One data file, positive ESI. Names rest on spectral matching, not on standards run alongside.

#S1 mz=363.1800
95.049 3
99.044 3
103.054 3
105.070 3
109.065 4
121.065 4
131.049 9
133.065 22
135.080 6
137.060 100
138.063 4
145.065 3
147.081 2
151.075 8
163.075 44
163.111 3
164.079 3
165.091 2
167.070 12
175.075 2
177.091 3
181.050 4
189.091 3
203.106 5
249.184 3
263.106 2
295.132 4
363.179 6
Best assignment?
Ion formula C20H27O6+; adduct and structure open. (p = 1.00). RT 2.2 min.
Peak formulas, by exact mass: 131.049: C9H7O+; 133.065: C9H9O+; 135.080: C9H11O+; 137.060: C8H9O2+; 151.075: C9H11O2+; 163.075: C10H11O2+; 167.070: C9H11O3+ (C11H16O3 lost); 181.050: C9H9O4+ (C11H18O2 lost); 203.106: C13H15O2+ (C7H12O4 lost); 295.132: C19H19O3+ (CH8O3 lost); 363.179: C20H27O6+ precursor

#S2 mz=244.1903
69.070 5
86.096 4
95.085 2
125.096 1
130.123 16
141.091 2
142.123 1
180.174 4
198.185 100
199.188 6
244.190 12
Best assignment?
Ion C13H26NO3+, likely [M+H]+ of C13H25NO3; structure open. (p = 0.99). RT 2.3 min.
Peak formulas, by exact mass: 69.070: C5H9+ (C8H17NO3 lost); 86.096: C5H12N+ (C8H14O3 lost); 130.123: C7H16NO+ (C6H10O2 lost); 180.174: C12H22N+ (CH2O2 + H2O lost); 198.185: C12H24NO+ (CH2O2 lost); 244.190: C13H26NO3+ precursor

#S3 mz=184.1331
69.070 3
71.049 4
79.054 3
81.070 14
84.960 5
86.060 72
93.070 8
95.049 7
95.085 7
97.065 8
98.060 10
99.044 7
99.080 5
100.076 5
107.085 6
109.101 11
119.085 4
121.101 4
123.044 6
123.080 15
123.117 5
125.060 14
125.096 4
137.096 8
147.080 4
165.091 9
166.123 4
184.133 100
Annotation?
Ion formula C10H18NO2+; adduct and structure open. (p = 0.99). RT 2.4 min.
Peak formulas, by exact mass: 69.070: C5H9+ (C5H9NO2 lost); 71.049: C4H7O+ (C6H11NO lost); 79.054: C6H7+ (C4H11NO2 lost); 81.070: C6H9+ (C4H9NO2 lost); 86.060: C4H8NO+ (C6H10O lost); 93.070: C7H9+ (C3H9NO2 lost); 95.049: C6H7O+ (C4H11NO lost); 95.085: C7H11+ (C3H7NO2 lost); 97.065: C6H9O+ (C4H9NO lost); 98.060: C5H8NO+ (C5H10O lost); 99.044: C5H7O2+ (C5H11N lost); 99.080: C6H11O+ (C4H7NO lost); 100.076: C5H10NO+ (C5H8O lost); 107.085: C8H11+ (C2H7NO2 lost); 109.101: C8H13+ (C2H5NO2 lost); 119.085: C9H11+ (CH7NO2 lost); 121.101: C9H13+ (CH5NO2 lost); 123.080: C8H11O+ (C2H7NO lost); 123.117: C9H15+ (CH3NO2 lost); 125.060: C7H9O2+ (C3H9N lost); 125.096: C8H13O+ (C2H5NO lost); 137.096: C9H13O+ (CH5NO lost); 166.123: C10H16NO+ (H2O lost); 184.133: C10H18NO2+ precursor

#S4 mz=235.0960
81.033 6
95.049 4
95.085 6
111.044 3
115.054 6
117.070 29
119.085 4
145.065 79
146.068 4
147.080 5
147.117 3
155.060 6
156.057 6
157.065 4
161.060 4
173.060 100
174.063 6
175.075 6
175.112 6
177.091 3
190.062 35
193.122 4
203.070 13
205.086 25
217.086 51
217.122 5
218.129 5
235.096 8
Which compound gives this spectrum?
Ion formula C13H15O4+; adduct and structure open. (p = 1.00). RT 2.3 min.
Peak formulas, by exact mass: 81.033: C5H5O+ (C8H10O3 lost); 95.085: C7H11+ (C6H4O4 lost); 115.054: C9H7+ (C4H8O4 lost); 117.070: C9H9+ (C4H6O4 lost); 119.085: C9H11+ (C4H4O4 lost); 145.065: C10H9O+ (C3H6O3 lost); 147.080: C10H11O+ (C3H4O3 lost); 157.065: C11H9O+ (C2H6O3 lost); 173.060: C11H9O2+ (C2H6O2 lost); 175.075: C11H11O2+ (C2H4O2 lost); 190.062: C11H10O3+•; 203.070: C12H11O3+ (CH4O lost); 205.086: C12H13O3+ (CH2O lost); 217.086: C13H13O3+ (H2O lost); 235.096: C13H15O4+ precursor

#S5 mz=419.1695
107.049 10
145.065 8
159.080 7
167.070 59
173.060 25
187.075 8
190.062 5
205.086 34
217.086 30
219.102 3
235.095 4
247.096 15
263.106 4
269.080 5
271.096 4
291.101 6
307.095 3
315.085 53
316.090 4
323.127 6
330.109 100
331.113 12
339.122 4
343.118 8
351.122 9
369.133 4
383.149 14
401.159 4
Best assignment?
Level 3: C22H26O8 | [M+H]+ | syringaresinol or isomer | C12COC(c3cc(OC)c(O)c(OC)c3)C1COC2c1cc(OC)c(O)c(OC)c1. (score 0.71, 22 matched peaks). RT 2.3 min.
Peak formulas, by exact mass: 107.049: C7H7O+; 145.065: C10H9O+; 167.070: C9H11O3+; 173.060: C11H9O2+; 187.075: C12H11O2+; 205.086: C12H13O3+; 217.086: C13H13O3+; 219.102: C13H15O3+; 247.096: C14H15O4+ (C8H12O4 lost); 291.101: C19H15O3+ (C3H12O5 lost); 315.085: C17H15O6+ (C5H12O2 lost); 330.109: C18H18O6+•; 339.122: C20H19O5+ (C2H8O3 lost); 343.118: C19H19O6+ (C3H8O2 lost); 351.122: C21H19O5+ (CH8O3 lost)

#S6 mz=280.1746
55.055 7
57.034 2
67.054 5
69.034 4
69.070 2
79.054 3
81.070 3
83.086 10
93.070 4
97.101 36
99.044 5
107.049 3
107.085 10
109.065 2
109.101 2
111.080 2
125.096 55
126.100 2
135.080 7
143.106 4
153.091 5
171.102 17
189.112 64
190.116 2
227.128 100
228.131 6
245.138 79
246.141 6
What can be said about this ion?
Ion C12H26NO6+, likely [M+NH4]+ of C12H22O6; structure open. (p = 1.00). RT 2.3 min.
Peak formulas, by exact mass: 55.055: C4H7+; 67.054: C5H7+; 83.086: C6H11+ (C6H15NO6 lost); 97.101: C7H13+ (C5H13NO6 lost); 99.044: C5H7O2+ (C7H19NO4 lost); 107.085: C8H11+ (C4H15NO6 lost); 125.096: C8H13O+ (C4H13NO5 lost); 135.080: C9H11O+ (C3H15NO5 lost); 153.091: C9H13O2+ (C3H13NO4 lost); 171.102: C9H15O3+ (C3H11NO3 lost); 189.112: C9H17O4+ (C3H9NO2 lost); 227.128: C12H19O4+ (2 H2O + NH3 lost); 245.138: C12H21O5+ (H2O + NH3 lost)

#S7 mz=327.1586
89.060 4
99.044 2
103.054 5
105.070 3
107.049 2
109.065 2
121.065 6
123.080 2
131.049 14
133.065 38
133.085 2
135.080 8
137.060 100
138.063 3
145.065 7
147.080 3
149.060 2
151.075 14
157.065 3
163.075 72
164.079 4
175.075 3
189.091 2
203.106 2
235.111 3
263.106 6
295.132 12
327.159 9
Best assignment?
Ion formula C20H23O4+; adduct and structure open. (p = 1.00). RT 2.2 min.
Peak formulas, by exact mass: 103.054: C8H7+; 121.065: C8H9O+; 131.049: C9H7O+ (C11H16O3 lost); 133.065: C9H9O+ (C11H14O3 lost); 135.080: C9H11O+ (C11H12O3 lost); 137.060: C8H9O2+ (C12H14O2 lost); 145.065: C10H9O+ (C10H14O3 lost); 151.075: C9H11O2+ (C11H12O2 lost); 163.075: C10H11O2+ (C10H12O2 lost); 263.106: C18H15O2+ (C2H8O2 lost); 295.132: C19H19O3+ (CH4O lost); 327.159: C20H23O4+ precursor

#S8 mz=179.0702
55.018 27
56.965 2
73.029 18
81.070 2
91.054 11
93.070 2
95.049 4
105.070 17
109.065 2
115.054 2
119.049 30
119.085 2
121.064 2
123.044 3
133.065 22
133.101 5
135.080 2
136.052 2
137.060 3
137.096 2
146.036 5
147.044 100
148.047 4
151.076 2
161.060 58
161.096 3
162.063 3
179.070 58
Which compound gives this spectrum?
Level 2: Coniferyl aldehyde | C10H10O3 | [M+H]+ | COc1cc(C=CC=O)ccc1O. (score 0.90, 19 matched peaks). RT 2.3 min.
Peak formulas, by exact mass: 55.018: C3H3O+ (C7H8O2 lost); 91.054: C7H7+ benzyl/tropylium; 95.049: C6H7O+ (C4H4O2 lost); 105.070: C8H9+ (C2H2O3 lost); 115.054: C9H7+ (CH2O2 + H2O lost); 119.049: C8H7O+ (C2H4O2 lost); 123.044: C7H7O2+ from *c1ccc(O)c(OC)c1; 133.065: C9H9O+ (CH2O2 lost); 137.060: C8H9O2+ (C2H2O lost); 147.044: C9H7O2+ coumaroyl acylium; 151.076: C9H11O2+ (CO lost); 161.060: C10H9O2+ (H2O lost); 179.070: C10H11O3+ precursor

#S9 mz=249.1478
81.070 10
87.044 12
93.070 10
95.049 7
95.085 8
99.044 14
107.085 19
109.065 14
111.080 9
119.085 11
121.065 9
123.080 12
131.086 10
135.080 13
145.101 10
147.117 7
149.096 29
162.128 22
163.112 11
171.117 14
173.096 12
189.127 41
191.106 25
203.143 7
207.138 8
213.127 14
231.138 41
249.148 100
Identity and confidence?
Ion formula C15H21O3+; adduct and structure open. (p = 1.00). RT 2.4 min.
Peak formulas, by exact mass: 81.070: C6H9+ (C9H12O3 lost); 87.044: C4H7O2+ (C11H14O lost); 93.070: C7H9+ (C8H12O3 lost); 95.049: C6H7O+ (C9H14O2 lost); 95.085: C7H11+ (C8H10O3 lost); 99.044: C5H7O2+ (C10H14O lost); 107.085: C8H11+ (C7H10O3 lost); 109.065: C7H9O+ (C8H12O2 lost); 111.080: C7H11O+ (C8H10O2 lost); 119.085: C9H11+ (C6H10O3 lost); 121.065: C8H9O+ (C7H12O2 lost); 123.080: C8H11O+ (C7H10O2 lost); 131.086: C10H11+ (C5H10O3 lost); 135.080: C9H11O+ (C6H10O2 lost); 145.101: C11H13+ (C4H8O3 lost); 147.117: C11H15+ (C4H6O3 lost); 149.096: C10H13O+ (C5H8O2 lost); 163.112: C11H15O+ (C4H6O2 lost); 171.117: C13H15+ (C2H6O3 lost); 173.096: C12H13O+ (C3H8O2 lost); 189.127: C13H17O+ (C2H4O2 lost); 191.106: C12H15O2+ (C3H6O lost); 203.143: C14H19O+ (CH2O2 lost); 207.138: C13H19O2+ (C2H2O lost); 213.127: C15H17O+ (2 H2O lost); 231.138: C15H19O2+ (H2O lost); 249.148: C15H21O3+ precursor

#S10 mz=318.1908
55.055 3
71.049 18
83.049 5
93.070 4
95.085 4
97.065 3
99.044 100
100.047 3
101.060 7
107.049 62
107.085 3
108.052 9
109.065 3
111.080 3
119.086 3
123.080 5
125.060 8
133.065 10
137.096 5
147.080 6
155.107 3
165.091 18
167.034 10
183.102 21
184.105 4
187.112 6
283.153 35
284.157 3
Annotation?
Ion C15H28NO6+, likely [M+NH4]+ of C15H24O6; structure open. (p = 0.92). RT 2.3 min.
Peak formulas, by exact mass: 71.049: C4H7O+; 83.049: C5H7O+; 99.044: C5H7O2+; 101.060: C5H9O2+; 107.049: C7H7O+; 123.080: C8H11O+ (C7H17NO5 lost); 125.060: C7H9O2+ (C8H19NO4 lost); 133.065: C9H9O+ (C6H19NO5 lost); 137.096: C9H13O+ (C6H15NO5 lost); 147.080: C10H11O+ (C5H17NO5 lost); 165.091: C10H13O2+ (C5H15NO4 lost); 167.034: C8H7O4+ (C7H21NO2 lost); 183.102: C10H15O3+ (C5H13NO3 lost); 187.112: C13H15O+ (C2H13NO5 lost); 283.153: C15H23O5+ (H2O + NH3 lost)

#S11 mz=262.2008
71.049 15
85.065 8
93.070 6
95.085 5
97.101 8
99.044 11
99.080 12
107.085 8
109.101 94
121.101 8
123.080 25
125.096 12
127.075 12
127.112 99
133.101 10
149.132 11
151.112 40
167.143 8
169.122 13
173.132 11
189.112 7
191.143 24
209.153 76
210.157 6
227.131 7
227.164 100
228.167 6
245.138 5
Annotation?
Ion C13H28NO4+, likely [M+NH4]+ of C13H24O4; structure open. (p = 0.99). RT 2.2 min.
Peak formulas, by exact mass: 71.049: C4H7O+ (C9H21NO3 lost); 85.065: C5H9O+ (C8H19NO3 lost); 93.070: C7H9+ (C6H19NO4 lost); 95.085: C7H11+ (C6H17NO4 lost); 97.101: C7H13+ (C6H15NO4 lost); 99.044: C5H7O2+ (C8H21NO2 lost); 99.080: C6H11O+ (C7H17NO3 lost); 107.085: C8H11+ (C5H17NO4 lost); 109.101: C8H13+ (C5H15NO4 lost); 121.101: C9H13+ (C4H15NO4 lost); 123.080: C8H11O+ (C5H17NO3 lost); 125.096: C8H13O+ (C5H15NO3 lost); 127.075: C7H11O2+ (C6H17NO2 lost); 127.112: C8H15O+ (C5H13NO3 lost); 133.101: C10H13+ (C3H15NO4 lost); 149.132: C11H17+ (C2H11NO4 lost); 151.112: C10H15O+ (C3H13NO3 lost); 167.143: C11H19O+ (C2H9NO3 lost); 169.122: C10H17O2+ (C3H11NO2 lost); 173.132: C13H17+ (H11NO4 lost); 189.112: C9H17O4+ (C4H11N lost); 191.143: C13H19O+ (H9NO3 lost); 209.153: C13H21O2+ (2 H2O + NH3 lost); 227.164: C13H23O3+ (H2O + NH3 lost)
Ranked candidates for C13H24O4 [M+NH4]+: CC(=O)CCC(O)C1(C)CCC(C(C)(C)O)O1 (11%); something else (89%)

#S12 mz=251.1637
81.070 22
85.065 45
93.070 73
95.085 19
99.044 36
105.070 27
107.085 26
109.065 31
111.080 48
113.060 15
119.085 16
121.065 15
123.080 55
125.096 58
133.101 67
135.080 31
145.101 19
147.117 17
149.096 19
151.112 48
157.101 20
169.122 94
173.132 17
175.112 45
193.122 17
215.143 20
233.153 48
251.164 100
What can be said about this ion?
Ion formula C15H23O3+; adduct and structure open. (p = 1.00). RT 2.3 min.
Peak formulas, by exact mass: 81.070: C6H9+ (C9H14O3 lost); 85.065: C5H9O+ (C10H14O2 lost); 93.070: C7H9+ (C8H14O3 lost); 95.085: C7H11+ (C8H12O3 lost); 99.044: C5H7O2+ (C10H16O lost); 105.070: C8H9+ (C7H14O3 lost); 107.085: C8H11+ (C7H12O3 lost); 109.065: C7H9O+ (C8H14O2 lost); 111.080: C7H11O+ (C8H12O2 lost); 113.060: C6H9O2+ (C9H14O lost); 119.085: C9H11+ (C6H12O3 lost); 121.065: C8H9O+ (C7H14O2 lost); 123.080: C8H11O+ (C7H12O2 lost); 125.096: C8H13O+ (C7H10O2 lost); 133.101: C10H13+ (C5H10O3 lost); 135.080: C9H11O+ (C6H12O2 lost); 145.101: C11H13+ (C4H10O3 lost); 147.117: C11H15+ (C4H8O3 lost); 149.096: C10H13O+ (C5H10O2 lost); 151.112: C10H15O+ (C5H8O2 lost); 157.101: C12H13+ (C3H10O3 lost); 169.122: C10H17O2+ (C5H6O lost); 173.132: C13H17+ (C2H6O3 lost); 175.112: C12H15O+ (C3H8O2 lost); 193.122: C12H17O2+ (C3H6O lost); 215.143: C15H19O+ (2 H2O lost); 233.153: C15H21O2+ (H2O lost); 251.164: C15H23O3+ precursor

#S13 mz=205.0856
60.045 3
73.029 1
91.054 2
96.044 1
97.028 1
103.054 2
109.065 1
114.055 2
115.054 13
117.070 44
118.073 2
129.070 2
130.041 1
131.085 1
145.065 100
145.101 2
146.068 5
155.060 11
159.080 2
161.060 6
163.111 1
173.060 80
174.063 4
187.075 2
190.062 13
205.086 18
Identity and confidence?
Ion formula C12H13O3+; adduct and structure open. (p = 1.00). RT 2.3 min.
Peak formulas, by exact mass: 115.054: C9H7+ (C3H6O3 lost); 117.070: C9H9+ (C3H4O3 lost); 145.065: C10H9O+ (C2H4O2 lost); 161.060: C10H9O2+ (C2H4O lost); 173.060: C11H9O2+ (CH4O lost); 190.062: C11H10O3+•; 205.086: C12H13O3+ precursor

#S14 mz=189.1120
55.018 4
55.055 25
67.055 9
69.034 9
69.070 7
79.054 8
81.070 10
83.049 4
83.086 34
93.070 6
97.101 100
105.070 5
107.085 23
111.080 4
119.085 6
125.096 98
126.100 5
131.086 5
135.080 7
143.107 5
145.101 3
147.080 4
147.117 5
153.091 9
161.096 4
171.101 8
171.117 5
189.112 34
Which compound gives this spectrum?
[M+H]+ of Azelaic acid (C9H16O4); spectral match. O=C(O)CCCCCCCC(=O)O Shorthand FA 9:1;O2. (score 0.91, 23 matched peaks). RT 2.4 min.
Peak formulas, by exact mass: 55.018: C3H3O+ (C6H14O3 lost); 55.055: C4H7+ (C5H10O4 lost); 67.055: C5H7+ (C4H10O4 lost); 69.034: C4H5O+ (C5H12O3 lost); 69.070: C5H9+ (C4H8O4 lost); 79.054: C6H7+ (C3H10O4 lost); 81.070: C6H9+ (C3H8O4 lost); 83.049: C5H7O+ (C4H10O3 lost); 83.086: C6H11+ (C3H6O4 lost); 93.070: C7H9+ (C2H8O4 lost); 97.101: C7H13+ (C2H4O4 lost); 107.085: C8H11+ (CH6O4 lost); 111.080: C7H11O+ (C2H6O3 lost); 125.096: C8H13O+ (CH2O2 + H2O lost); 135.080: C9H11O+ (3 H2O lost); 143.107: C8H15O2+ (CH2O2 lost); 153.091: C9H13O2+ (2 H2O lost); 171.101: C9H15O3+ (H2O lost); 189.112: C9H17O4+ precursor

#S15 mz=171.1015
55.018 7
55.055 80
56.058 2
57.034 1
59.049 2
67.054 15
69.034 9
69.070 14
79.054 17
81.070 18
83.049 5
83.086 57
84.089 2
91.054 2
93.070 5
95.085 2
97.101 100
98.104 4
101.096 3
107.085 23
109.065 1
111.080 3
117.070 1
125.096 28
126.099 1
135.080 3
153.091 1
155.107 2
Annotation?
Ion formula C9H15O3+; adduct and structure open. Likely class: Lactones. (p = 1.00). RT 2.3 min.
Peak formulas, by exact mass: 55.018: C3H3O+ (C6H12O2 lost); 55.055: C4H7+ (C5H8O3 lost); 67.054: C5H7+ (C4H8O3 lost); 69.034: C4H5O+ (C5H10O2 lost); 69.070: C5H9+ (C4H6O3 lost); 79.054: C6H7+ (C3H8O3 lost); 81.070: C6H9+ (C3H6O3 lost); 83.049: C5H7O+ (C4H8O2 lost); 83.086: C6H11+ (C3H4O3 lost); 93.070: C7H9+ (C2H6O3 lost); 97.101: C7H13+ (C2H2O3 lost); 107.085: C8H11+ (CH2O2 + H2O lost); 125.096: C8H13O+ (CH2O2 lost)

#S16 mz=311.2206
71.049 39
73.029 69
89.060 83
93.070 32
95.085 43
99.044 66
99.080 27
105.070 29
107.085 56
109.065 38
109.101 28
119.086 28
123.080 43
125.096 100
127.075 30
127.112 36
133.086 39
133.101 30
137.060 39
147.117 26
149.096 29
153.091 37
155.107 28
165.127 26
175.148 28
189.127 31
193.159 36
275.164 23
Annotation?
Ion formula C18H31O4+; adduct and structure open. (p = 1.00). RT 2.2 min.
Peak formulas, by exact mass: 71.049: C4H7O+; 73.029: C3H5O2+; 93.070: C7H9+; 95.085: C7H11+; 99.044: C5H7O2+; 99.080: C6H11O+; 105.070: C8H9+; 107.085: C8H11+; 109.065: C7H9O+; 109.101: C8H13+; 119.086: C9H11+ (C9H20O4 lost); 123.080: C8H11O+ (C10H20O3 lost); 125.096: C8H13O+ (C10H18O3 lost); 127.075: C7H11O2+ (C11H20O2 lost); 127.112: C8H15O+ (C10H16O3 lost); 133.101: C10H13+ (C8H18O4 lost); 137.060: C8H9O2+ (C10H22O2 lost); 147.117: C11H15+ (C7H16O4 lost); 149.096: C10H13O+ (C8H18O3 lost); 153.091: C9H13O2+ (C9H18O2 lost); 155.107: C9H15O2+ (C9H16O2 lost); 165.127: C11H17O+ (C7H14O3 lost); 175.148: C13H19+ (C5H12O4 lost); 193.159: C13H21O+ (C5H10O3 lost)

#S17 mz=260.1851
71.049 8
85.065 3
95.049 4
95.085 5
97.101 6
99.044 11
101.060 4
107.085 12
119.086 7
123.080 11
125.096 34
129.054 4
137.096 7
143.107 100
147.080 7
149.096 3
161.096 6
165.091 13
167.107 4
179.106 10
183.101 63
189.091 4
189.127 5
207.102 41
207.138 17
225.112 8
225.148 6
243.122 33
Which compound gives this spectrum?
Ion C13H26NO4+, likely [M+NH4]+ of C13H22O4; structure open. (p = 0.92). RT 2.2 min.
Peak formulas, by exact mass: 71.049: C4H7O+ (C9H19NO3 lost); 95.049: C6H7O+ (C7H19NO3 lost); 95.085: C7H11+ (C6H15NO4 lost); 97.101: C7H13+ (C6H13NO4 lost); 99.044: C5H7O2+ (C8H19NO2 lost); 107.085: C8H11+ (C5H15NO4 lost); 119.086: C9H11+ (C4H15NO4 lost); 123.080: C8H11O+ (C5H15NO3 lost); 125.096: C8H13O+ (C5H13NO3 lost); 129.054: C6H9O3+ (C7H17NO lost); 137.096: C9H13O+ (C4H13NO3 lost); 143.107: C8H15O2+ (C5H11NO2 lost); 147.080: C10H11O+ (C3H15NO3 lost); 161.096: C11H13O+ (C2H13NO3 lost); 165.091: C10H13O2+ (C3H13NO2 lost); 167.107: C10H15O2+ (C3H11NO2 lost); 179.106: C11H15O2+ (C2H11NO2 lost); 183.101: C10H15O3+ (C3H11NO lost); 189.127: C13H17O+ (H9NO3 lost); 207.138: C13H19O2+ (2 H2O + NH3 lost); 225.148: C13H21O3+ (H2O + NH3 lost)

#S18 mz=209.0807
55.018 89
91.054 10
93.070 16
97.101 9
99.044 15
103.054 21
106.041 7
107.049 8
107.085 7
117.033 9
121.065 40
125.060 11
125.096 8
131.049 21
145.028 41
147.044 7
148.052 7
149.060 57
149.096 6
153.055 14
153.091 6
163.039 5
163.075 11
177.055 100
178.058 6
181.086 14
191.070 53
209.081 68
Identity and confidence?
C11H12O4, [M+H]+: Sinapaldehyde or an isomer (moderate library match). COc1cc(C=CC=O)cc(OC)c1O. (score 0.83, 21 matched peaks). RT 2.3 min.
Peak formulas, by exact mass: 55.018: C3H3O+ (C8H10O3 lost); 91.054: C7H7+ (C4H6O4 lost); 93.070: C7H9+ (C4H4O4 lost); 103.054: C8H7+ (C3H6O4 lost); 107.049: C7H7O+ (C4H6O3 lost); 117.033: C8H5O+ (C3H8O3 lost); 121.065: C8H9O+ (C3H4O3 lost); 131.049: C9H7O+ (C2H6O3 lost); 145.028: C9H5O2+ (C2H8O2 lost); 147.044: C9H7O2+ (C2H6O2 lost); 149.060: C9H9O2+ (C2H4O2 lost); 153.055: C8H9O3+ (C3H4O lost); 177.055: C10H9O3+ (CH4O lost); 191.070: C11H11O3+ (H2O lost); 209.081: C11H13O4+ precursor

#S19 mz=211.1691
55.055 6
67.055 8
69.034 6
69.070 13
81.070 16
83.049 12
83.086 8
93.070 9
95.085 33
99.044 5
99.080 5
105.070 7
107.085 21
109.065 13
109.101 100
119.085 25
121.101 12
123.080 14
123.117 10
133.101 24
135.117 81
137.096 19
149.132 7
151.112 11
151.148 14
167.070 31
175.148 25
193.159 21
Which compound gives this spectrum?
Ion C13H23O2+, likely [M+H]+ of C13H22O2; structure open. (p = 0.83). RT 2.3 min.
Peak formulas, by exact mass: 55.055: C4H7+ (C9H16O2 lost); 67.055: C5H7+ (C8H16O2 lost); 69.034: C4H5O+ (C9H18O lost); 69.070: C5H9+ (C8H14O2 lost); 81.070: C6H9+ (C7H14O2 lost); 83.049: C5H7O+ (C8H16O lost); 83.086: C6H11+ (C7H12O2 lost); 93.070: C7H9+ (C6H14O2 lost); 95.085: C7H11+ (C6H12O2 lost); 99.044: C5H7O2+ (C8H16 lost); 99.080: C6H11O+ (C7H12O lost); 105.070: C8H9+ (C5H14O2 lost); 107.085: C8H11+ (C5H12O2 lost); 109.065: C7H9O+ (C6H14O lost); 109.101: C8H13+ (C5H10O2 lost); 121.101: C9H13+ (C4H10O2 lost); 123.080: C8H11O+ (C5H12O lost); 123.117: C9H15+ (C4H8O2 lost); 133.101: C10H13+ (C3H10O2 lost); 135.117: C10H15+ (C3H8O2 lost); 137.096: C9H13O+ (C4H10O lost); 149.132: C11H17+ (C2H6O2 lost); 151.112: C10H15O+ (C3H8O lost); 151.148: C11H19+ (C2H4O2 lost); 175.148: C13H19+ (2 H2O lost); 193.159: C13H21O+ (H2O lost)

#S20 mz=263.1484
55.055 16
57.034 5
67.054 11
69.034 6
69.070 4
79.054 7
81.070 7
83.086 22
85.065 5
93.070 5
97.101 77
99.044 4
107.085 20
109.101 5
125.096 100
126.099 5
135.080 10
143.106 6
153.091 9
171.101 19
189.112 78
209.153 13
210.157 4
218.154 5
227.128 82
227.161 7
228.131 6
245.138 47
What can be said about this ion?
C12H22O6, [M+H]+: MG 9:1;O2 or an isomer (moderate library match). Only the carbons, unsaturation and extra oxygens of the chain are known. RT 2.2 min.
Peak formulas, by exact mass: 55.055: C4H7+; 57.034: C3H5O+; 67.054: C5H7+ (C7H16O6 lost); 69.034: C4H5O+ (C8H18O5 lost); 69.070: C5H9+ (C7H14O6 lost); 79.054: C6H7+ (C6H16O6 lost); 81.070: C6H9+ (C6H14O6 lost); 83.086: C6H11+ (C6H12O6 lost); 93.070: C7H9+ (C5H14O6 lost); 97.101: C7H13+ (C5H10O6 lost); 107.085: C8H11+ (C4H12O6 lost); 109.101: C8H13+ (C4H10O6 lost); 125.096: C8H13O+ (C4H10O5 lost); 135.080: C9H11O+ (C3H12O5 lost); 143.106: C8H15O2+ (C4H8O4 lost); 153.091: C9H13O2+ (C3H10O4 lost); 171.101: C9H15O3+ (C3H8O3 lost); 189.112: C9H17O4+ (C3H6O2 lost); 227.128: C12H19O4+ (2 H2O lost); 245.138: C12H21O5+ (H2O lost)

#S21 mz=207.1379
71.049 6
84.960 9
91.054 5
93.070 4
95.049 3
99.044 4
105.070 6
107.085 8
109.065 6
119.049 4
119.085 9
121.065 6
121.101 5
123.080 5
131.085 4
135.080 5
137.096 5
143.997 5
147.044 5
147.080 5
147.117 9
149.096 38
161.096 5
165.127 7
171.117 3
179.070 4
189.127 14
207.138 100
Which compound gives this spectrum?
Ion formula C13H19O2+; adduct and structure open. (p = 1.00). RT 2.4 min.
Peak formulas, by exact mass: 71.049: C4H7O+ (C9H12O lost); 91.054: C7H7+ (C6H12O2 lost); 93.070: C7H9+ (C6H10O2 lost); 95.049: C6H7O+ (C7H12O lost); 99.044: C5H7O2+ (C8H12 lost); 105.070: C8H9+ (C5H10O2 lost); 107.085: C8H11+ (C5H8O2 lost); 109.065: C7H9O+ (C6H10O lost); 119.049: C8H7O+ (C5H12O lost); 119.085: C9H11+ (C4H8O2 lost); 121.065: C8H9O+ (C5H10O lost); 121.101: C9H13+ (C4H6O2 lost); 123.080: C8H11O+ (C5H8O lost); 131.085: C10H11+ (C3H8O2 lost); 135.080: C9H11O+ (C4H8O lost); 137.096: C9H13O+ (C4H6O lost); 147.080: C10H11O+ (C3H8O lost); 147.117: C11H15+ (C2H4O2 lost); 149.096: C10H13O+ (C3H6O lost); 161.096: C11H13O+ (C2H6O lost); 165.127: C11H17O+ (C2H2O lost); 171.117: C13H15+ (2 H2O lost); 189.127: C13H17O+ (H2O lost); 207.138: C13H19O2+ precursor

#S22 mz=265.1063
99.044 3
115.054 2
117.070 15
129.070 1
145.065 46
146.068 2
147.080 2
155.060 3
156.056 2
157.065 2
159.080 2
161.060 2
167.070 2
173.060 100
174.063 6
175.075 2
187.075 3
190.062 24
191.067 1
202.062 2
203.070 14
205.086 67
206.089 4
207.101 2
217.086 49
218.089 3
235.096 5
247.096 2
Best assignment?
Ion formula C14H17O5+; adduct and structure open. (p = 1.00). RT 2.3 min.
Peak formulas, by exact mass: 117.070: C9H9+ (C5H8O5 lost); 145.065: C10H9O+ (C4H8O4 lost); 173.060: C11H9O2+ (C3H8O3 lost); 190.062: C11H10O3+•; 203.070: C12H11O3+ (C2H6O2 lost); 205.086: C12H13O3+ (C2H4O2 lost); 217.086: C13H13O3+ (CH4O2 lost); 235.096: C13H15O4+ (CH2O lost)

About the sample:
Source given for the study: environmental samples
Mass spectrometer: Q Exactive
Preparation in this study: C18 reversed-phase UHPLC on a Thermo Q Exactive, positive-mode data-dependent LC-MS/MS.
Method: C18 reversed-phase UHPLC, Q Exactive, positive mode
Title: EMP 500 Metabolomics
Accession: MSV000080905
